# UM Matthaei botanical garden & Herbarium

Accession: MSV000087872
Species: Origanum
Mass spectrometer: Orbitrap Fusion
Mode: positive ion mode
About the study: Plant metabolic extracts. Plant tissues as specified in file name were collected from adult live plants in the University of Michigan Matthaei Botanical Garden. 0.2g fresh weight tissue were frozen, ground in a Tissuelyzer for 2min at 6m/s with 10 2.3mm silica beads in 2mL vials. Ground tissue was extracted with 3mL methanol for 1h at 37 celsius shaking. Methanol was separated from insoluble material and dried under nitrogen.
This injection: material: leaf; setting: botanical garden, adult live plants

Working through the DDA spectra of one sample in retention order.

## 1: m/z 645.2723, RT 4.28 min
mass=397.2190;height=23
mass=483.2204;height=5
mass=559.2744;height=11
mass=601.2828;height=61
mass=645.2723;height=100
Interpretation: Likely formula C28H46O15 ([M+Na]+, ion C28H46NaO15+). Class: Prenol lipids. Another ion of the same compound would help confirm this. Confidence 0.92.
Fragment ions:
645.2723 C28H46NaO15+ (precursor)
601.2828 C27H46NaO13+
483.2204 C22H36NaO10+
397.2190 C19H34NaO7+

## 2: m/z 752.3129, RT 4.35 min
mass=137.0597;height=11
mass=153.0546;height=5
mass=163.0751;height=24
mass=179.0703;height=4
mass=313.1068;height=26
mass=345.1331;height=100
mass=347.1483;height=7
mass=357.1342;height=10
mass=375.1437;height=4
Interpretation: Likely formula C36H46O16 ([M+NH4]+, ion C36H50NO16+). Confidence 0.92.
Fragment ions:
375.1437 C20H23O7+
357.1342 C20H21O6+
347.1483 C19H23O6+
345.1331 C19H21O6+
313.1068 C18H17O5+
179.0703 C10H11O3+
163.0751 C10H11O2+
153.0546 C8H9O3+
137.0597 C8H9O2+

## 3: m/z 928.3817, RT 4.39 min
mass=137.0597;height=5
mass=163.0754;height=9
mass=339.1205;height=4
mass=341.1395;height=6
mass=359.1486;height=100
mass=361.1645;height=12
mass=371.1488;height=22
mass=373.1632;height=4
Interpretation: Likely formula C43H58O21 ([M+NH4]+, ion C43H62NO21+). Confidence 0.91.
Fragment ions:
373.1632 C21H25O6+
371.1488 C21H23O6+
361.1645 C20H25O6+
359.1486 C20H23O6+
341.1395 C20H21O5+
163.0754 C10H11O2+
137.0597 C8H9O2+

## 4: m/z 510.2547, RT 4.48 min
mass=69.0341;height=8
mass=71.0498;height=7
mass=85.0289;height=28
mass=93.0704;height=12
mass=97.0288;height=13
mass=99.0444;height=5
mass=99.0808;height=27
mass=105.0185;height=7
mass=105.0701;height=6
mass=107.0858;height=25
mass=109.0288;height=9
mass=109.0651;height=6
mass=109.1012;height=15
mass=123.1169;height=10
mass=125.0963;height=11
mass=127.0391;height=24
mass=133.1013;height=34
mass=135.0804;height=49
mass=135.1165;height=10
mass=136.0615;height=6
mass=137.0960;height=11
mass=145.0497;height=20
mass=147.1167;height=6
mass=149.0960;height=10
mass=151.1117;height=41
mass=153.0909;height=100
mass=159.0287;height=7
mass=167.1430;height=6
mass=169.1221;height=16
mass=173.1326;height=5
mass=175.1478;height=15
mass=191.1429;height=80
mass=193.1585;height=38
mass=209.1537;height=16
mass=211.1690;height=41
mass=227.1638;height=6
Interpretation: Likely formula C22H36O12 ([M+NH4]+, ion C22H40NO12+). Confidence 0.97.
Fragment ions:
227.1638 C13H23O3+
211.1690 C13H23O2+
209.1537 C13H21O2+
193.1585 C13H21O+
191.1429 C13H19O+
175.1478 C13H19+
173.1326 C13H17+
169.1221 C10H17O2+
167.1430 C11H19O+
159.0287 C6H7O5+
153.0909 C9H13O2+
151.1117 C10H15O+
149.0960 C10H13O+
147.1167 C11H15+
145.0497 C6H9O4+
137.0960 C9H13O+
135.1165 C10H15+
135.0804 C9H11O+
133.1013 C10H13+
125.0963 C8H13O+
123.1169 C9H15+
109.1012 C8H13+
109.0651 C7H9O+
109.0288 C6H5O2+
107.0858 C8H11+
105.0701 C8H9+
105.0185 C3H5O4+
99.0808 C6H11O+
99.0444 C5H7O2+
97.0288 C5H5O2+
93.0704 C7H9+
85.0289 C4H5O2+
71.0498 C4H7O+
69.0341 C4H5O+

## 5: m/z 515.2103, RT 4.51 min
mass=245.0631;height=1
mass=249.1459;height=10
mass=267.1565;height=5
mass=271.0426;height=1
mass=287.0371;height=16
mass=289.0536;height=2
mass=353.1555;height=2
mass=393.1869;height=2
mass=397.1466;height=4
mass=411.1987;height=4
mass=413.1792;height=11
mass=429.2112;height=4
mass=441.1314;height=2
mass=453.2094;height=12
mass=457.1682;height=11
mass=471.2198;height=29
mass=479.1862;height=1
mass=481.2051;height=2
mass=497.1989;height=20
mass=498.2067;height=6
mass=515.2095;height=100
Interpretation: Likely formula C22H36O12 ([M+Na]+, ion C22H36NaO12+). Confidence 0.90.
Fragment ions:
515.2095 C22H36NaO12+ (precursor)
498.2067 C22H35NaO11+•
497.1989 C22H34NaO11+
471.2198 C21H36NaO10+
457.1682 C19H30NaO11+
453.2094 C21H34NaO9+
411.1987 C19H32NaO8+
397.1466 C17H26NaO9+
393.1869 C19H30NaO7+
289.0536 C9H14NaO9+
287.0371 C9H12NaO9+
271.0426 C9H12NaO8+
267.1565 C13H24NaO4+
249.1459 C13H22NaO3+
245.0631 C8H14NaO7+

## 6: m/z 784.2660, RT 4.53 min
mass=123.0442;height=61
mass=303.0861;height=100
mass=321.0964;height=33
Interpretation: Unknown.

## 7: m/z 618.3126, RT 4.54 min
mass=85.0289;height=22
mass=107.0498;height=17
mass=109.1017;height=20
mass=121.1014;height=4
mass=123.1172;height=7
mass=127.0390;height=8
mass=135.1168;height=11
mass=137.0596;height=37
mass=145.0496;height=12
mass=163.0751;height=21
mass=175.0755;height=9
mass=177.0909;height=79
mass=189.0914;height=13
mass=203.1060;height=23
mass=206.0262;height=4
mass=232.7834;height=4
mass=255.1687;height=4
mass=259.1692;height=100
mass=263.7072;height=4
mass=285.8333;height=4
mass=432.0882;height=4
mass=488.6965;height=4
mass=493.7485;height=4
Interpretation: Likely formula C29H44O13 ([M+NH4]+, ion C29H48NO13+). Confidence 0.97.
Fragment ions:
259.1692 C17H23O2+
203.1060 C13H15O2+
189.0914 C12H13O2+
177.0909 C11H13O2+
175.0755 C11H11O2+
163.0751 C10H11O2+
145.0496 C6H9O4+
137.0596 C8H9O2+
135.1168 C10H15+
123.1172 C9H15+
121.1014 C9H13+
109.1017 C8H13+
107.0498 C7H7O+
85.0289 C4H5O2+

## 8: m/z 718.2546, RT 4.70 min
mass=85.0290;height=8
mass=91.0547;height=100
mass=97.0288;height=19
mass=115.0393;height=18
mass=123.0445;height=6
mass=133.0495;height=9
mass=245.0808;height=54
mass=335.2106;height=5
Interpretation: Likely formula C31H40O18 ([M+NH4]+, ion C31H44NO18+). Confidence 0.97.
Fragment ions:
245.0808 C14H13O4+
133.0495 C5H9O4+
123.0445 C7H7O2+
115.0393 C5H7O3+
97.0288 C5H5O2+
91.0547 C7H7+
85.0290 C4H5O2+

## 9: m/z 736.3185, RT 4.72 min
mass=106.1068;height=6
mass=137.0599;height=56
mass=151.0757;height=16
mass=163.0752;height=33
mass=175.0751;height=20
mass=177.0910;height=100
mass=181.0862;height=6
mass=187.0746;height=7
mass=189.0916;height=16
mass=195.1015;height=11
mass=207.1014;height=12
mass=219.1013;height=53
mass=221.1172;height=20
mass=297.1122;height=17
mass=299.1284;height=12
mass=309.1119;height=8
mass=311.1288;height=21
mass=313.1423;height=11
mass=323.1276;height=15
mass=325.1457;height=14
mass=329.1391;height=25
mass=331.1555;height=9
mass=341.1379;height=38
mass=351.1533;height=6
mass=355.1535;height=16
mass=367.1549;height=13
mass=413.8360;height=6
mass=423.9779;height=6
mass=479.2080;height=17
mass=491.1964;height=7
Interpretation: Likely formula C36H46O15 ([M+NH4]+, ion C36H50NO15+). Confidence 0.96.
Fragment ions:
491.1964 C18H35O15+
479.2080 C28H31O7+
367.1549 C22H23O5+
355.1535 C21H23O5+
341.1379 C20H21O5+
331.1555 C19H23O5+
329.1391 C19H21O5+
325.1457 C23H19NO+•
323.1276 C20H19O4+
313.1423 C19H21O4+
311.1288 C19H19O4+
309.1119 C19H17O4+
299.1284 C18H19O4+
297.1122 C18H17O4+
221.1172 C13H17O3+
219.1013 C13H15O3+
207.1014 C12H15O3+
195.1015 C11H15O3+
189.0916 C12H13O2+
187.0746 C12H11O2+
181.0862 C10H13O3+
177.0910 C11H13O2+
175.0751 C11H11O2+
163.0752 C10H11O2+
151.0757 C9H11O2+
137.0599 C8H9O2+

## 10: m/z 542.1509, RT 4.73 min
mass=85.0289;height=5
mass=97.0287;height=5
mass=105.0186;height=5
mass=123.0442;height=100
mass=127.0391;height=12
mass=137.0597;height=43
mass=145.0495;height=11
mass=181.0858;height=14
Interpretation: Likely formula C23H24O14 ([M+NH4]+, ion C23H28NO14+). Confidence 0.99.
Fragment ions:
181.0858 C10H13O3+
145.0495 C6H9O4+
137.0597 C8H9O2+
123.0442 C7H7O2+
105.0186 C3H5O4+
97.0287 C5H5O2+
85.0289 C4H5O2+

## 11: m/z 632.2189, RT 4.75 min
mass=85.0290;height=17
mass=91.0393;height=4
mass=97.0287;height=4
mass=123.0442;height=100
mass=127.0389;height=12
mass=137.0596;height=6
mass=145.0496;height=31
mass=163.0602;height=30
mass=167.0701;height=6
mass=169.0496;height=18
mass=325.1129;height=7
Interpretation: Likely formula C27H34O16 ([M+NH4]+, ion C27H38NO16+). Confidence 0.99.
Fragment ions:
325.1129 C12H21O10+
169.0496 C8H9O4+
167.0701 C9H11O3+
163.0602 C6H11O5+
145.0496 C6H9O4+
137.0596 C8H9O2+
123.0442 C7H7O2+
97.0287 C5H5O2+
91.0393 C3H7O3+
85.0290 C4H5O2+

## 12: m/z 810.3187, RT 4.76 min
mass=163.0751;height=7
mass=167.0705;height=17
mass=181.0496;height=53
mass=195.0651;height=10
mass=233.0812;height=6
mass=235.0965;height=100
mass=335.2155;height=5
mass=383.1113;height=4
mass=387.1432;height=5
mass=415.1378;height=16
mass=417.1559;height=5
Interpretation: Likely formula C38H48O18 ([M+NH4]+, ion C38H52NO18+). Confidence 0.95.
Fragment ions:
417.1559 C22H25O8+
415.1378 C22H23O8+
387.1432 C21H23O7+
383.1113 C21H19O7+
235.0965 C13H15O4+
233.0812 C13H13O4+
195.0651 C10H11O4+
181.0496 C9H9O4+
167.0705 C9H11O3+
163.0751 C10H11O2+

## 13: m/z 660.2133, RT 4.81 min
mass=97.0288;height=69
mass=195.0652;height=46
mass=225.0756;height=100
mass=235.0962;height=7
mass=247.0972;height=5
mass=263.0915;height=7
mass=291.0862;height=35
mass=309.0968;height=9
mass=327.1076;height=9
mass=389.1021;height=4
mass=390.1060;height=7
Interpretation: Likely formula C28H34O17 ([M+NH4]+, ion C28H38NO17+). Class: Tannins. Confidence 0.96.
Fragment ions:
327.1076 C15H19O8+
309.0968 C15H17O7+
291.0862 C15H15O6+
263.0915 C14H15O5+
247.0972 C14H15O4+
235.0962 C13H15O4+
225.0756 C11H13O5+
195.0652 C10H11O4+
97.0288 C5H5O2+
Possible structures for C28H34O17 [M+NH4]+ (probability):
COc1cc(C(=O)OCC2(O)COC(OC3C(Oc4ccc(O)c(C(=O)O)c4)OC(CO)C(O)C3O)C2O)cc(OC)c1OC (in silico) (0.14)
COc1cc(C(=O)O)ccc1OC1OC(CO)C(O)C(O)C1OC1OCC(O)(COC(=O)c2cc(OC)c(O)c(OC)c2)C1O (0.05)
none of these (0.81)

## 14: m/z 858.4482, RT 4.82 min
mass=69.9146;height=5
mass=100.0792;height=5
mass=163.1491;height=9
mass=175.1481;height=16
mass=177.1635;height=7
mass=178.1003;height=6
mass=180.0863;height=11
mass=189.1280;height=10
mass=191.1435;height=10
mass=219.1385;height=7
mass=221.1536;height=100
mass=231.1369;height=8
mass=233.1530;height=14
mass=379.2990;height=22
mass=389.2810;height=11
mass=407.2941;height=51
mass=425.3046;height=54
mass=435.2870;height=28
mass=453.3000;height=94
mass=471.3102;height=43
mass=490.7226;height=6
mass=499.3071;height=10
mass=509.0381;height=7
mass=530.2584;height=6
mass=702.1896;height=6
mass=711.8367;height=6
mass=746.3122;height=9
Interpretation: Likely formula C42H64O17 ([M+NH4]+, ion C42H68NO17+). Confidence 0.97.
Fragment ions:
530.2584 C25H40NO11+
499.3071 C30H43O6+
471.3102 C29H43O5+
453.3000 C29H41O4+
425.3046 C28H41O3+
407.2941 C28H39O2+
379.2990 C27H39O+
233.1530 C15H21O2+
221.1536 C14H21O2+
219.1385 C14H19O2+
191.1435 C13H19O+
189.1280 C13H17O+
180.0863 C6H14NO5+
177.1635 C13H21+
175.1481 C13H19+
163.1491 C12H19+

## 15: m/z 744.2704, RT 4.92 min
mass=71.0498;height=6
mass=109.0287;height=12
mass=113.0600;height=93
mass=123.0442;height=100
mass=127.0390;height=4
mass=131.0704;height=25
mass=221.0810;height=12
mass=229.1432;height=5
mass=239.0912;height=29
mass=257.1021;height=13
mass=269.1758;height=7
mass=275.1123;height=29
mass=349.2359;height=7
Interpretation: Likely formula C33H42O18 ([M+NH4]+, ion C33H46NO18+). Confidence 0.95.
Fragment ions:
349.2359 C21H33O4+
275.1123 C12H19O7+
269.1758 C15H25O4+
257.1021 C12H17O6+
239.0912 C12H15O5+
229.1432 C12H21O4+
221.0810 C12H13O4+
131.0704 C6H11O3+
123.0442 C7H7O2+
113.0600 C6H9O2+
109.0287 C6H5O2+
71.0498 C4H7O+

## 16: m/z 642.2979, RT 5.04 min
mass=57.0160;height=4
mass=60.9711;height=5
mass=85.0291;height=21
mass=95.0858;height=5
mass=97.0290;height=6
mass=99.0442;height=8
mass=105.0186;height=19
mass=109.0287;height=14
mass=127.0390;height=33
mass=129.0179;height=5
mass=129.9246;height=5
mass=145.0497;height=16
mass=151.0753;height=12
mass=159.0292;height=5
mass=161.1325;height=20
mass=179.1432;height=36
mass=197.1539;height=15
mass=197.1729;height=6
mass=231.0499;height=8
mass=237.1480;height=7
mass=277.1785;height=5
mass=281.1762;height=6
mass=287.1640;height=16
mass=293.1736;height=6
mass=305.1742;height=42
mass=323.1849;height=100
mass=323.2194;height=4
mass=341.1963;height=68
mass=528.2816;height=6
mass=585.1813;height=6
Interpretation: Likely formula C27H44O16 ([M+NH4]+, ion C27H48NO16+). Confidence 0.95.
Fragment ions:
528.2816 C26H42NO10+
341.1963 C18H29O6+
323.1849 C18H27O5+
305.1742 C18H25O4+
293.1736 C17H25O4+
287.1640 C18H23O3+
281.1762 C16H25O4+
237.1480 C14H21O3+
231.0499 C9H11O7+
197.1539 C12H21O2+
179.1432 C12H19O+
161.1325 C12H17+
159.0292 C6H7O5+
151.0753 C9H11O2+
145.0497 C6H9O4+
129.0179 C5H5O4+
109.0287 C6H5O2+
105.0186 C3H5O4+
99.0442 C5H7O2+
97.0290 C5H5O2+
95.0858 C7H11+
85.0291 C4H5O2+

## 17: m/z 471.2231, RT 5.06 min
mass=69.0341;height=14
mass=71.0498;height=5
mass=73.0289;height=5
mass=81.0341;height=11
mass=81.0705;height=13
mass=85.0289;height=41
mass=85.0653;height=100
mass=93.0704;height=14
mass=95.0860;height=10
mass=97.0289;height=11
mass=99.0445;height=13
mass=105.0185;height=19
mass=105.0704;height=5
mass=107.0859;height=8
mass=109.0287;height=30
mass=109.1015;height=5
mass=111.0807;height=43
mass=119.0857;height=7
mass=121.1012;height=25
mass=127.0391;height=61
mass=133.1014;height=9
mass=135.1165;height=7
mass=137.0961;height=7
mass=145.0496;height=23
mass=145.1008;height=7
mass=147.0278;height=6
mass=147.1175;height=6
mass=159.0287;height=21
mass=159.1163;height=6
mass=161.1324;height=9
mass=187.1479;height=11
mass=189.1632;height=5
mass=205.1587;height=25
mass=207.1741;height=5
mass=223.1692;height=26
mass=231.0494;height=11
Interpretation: Composition C23H35O10+; not identified further. Confidence 0.92.
Fragment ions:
231.0494 C9H11O7+
223.1692 C14H23O2+
207.1741 C14H23O+
205.1587 C14H21O+
189.1632 C14H21+
187.1479 C14H19+
161.1324 C12H17+
159.1163 C12H15+
159.0287 C6H7O5+
147.1175 C11H15+
145.1008 C11H13+
145.0496 C6H9O4+
137.0961 C9H13O+
135.1165 C10H15+
133.1014 C10H13+
121.1012 C9H13+
119.0857 C9H11+
111.0807 C7H11O+
109.1015 C8H13+
109.0287 C6H5O2+
107.0859 C8H11+
105.0704 C8H9+
105.0185 C3H5O4+
99.0445 C5H7O2+
97.0289 C5H5O2+
95.0860 C7H11+
93.0704 C7H9+
85.0653 C5H9O+
85.0289 C4H5O2+
81.0705 C6H9+
81.0341 C5H5O+
73.0289 C3H5O2+
71.0498 C4H7O+
69.0341 C4H5O+

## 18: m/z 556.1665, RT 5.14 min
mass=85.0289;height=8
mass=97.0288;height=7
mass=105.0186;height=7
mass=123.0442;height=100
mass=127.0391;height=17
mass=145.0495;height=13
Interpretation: Likely formula C24H26O14 ([M+NH4]+, ion C24H30NO14+). Confidence 0.99.
Fragment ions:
145.0495 C6H9O4+
123.0442 C7H7O2+
105.0186 C3H5O4+
97.0288 C5H5O2+
85.0289 C4H5O2+
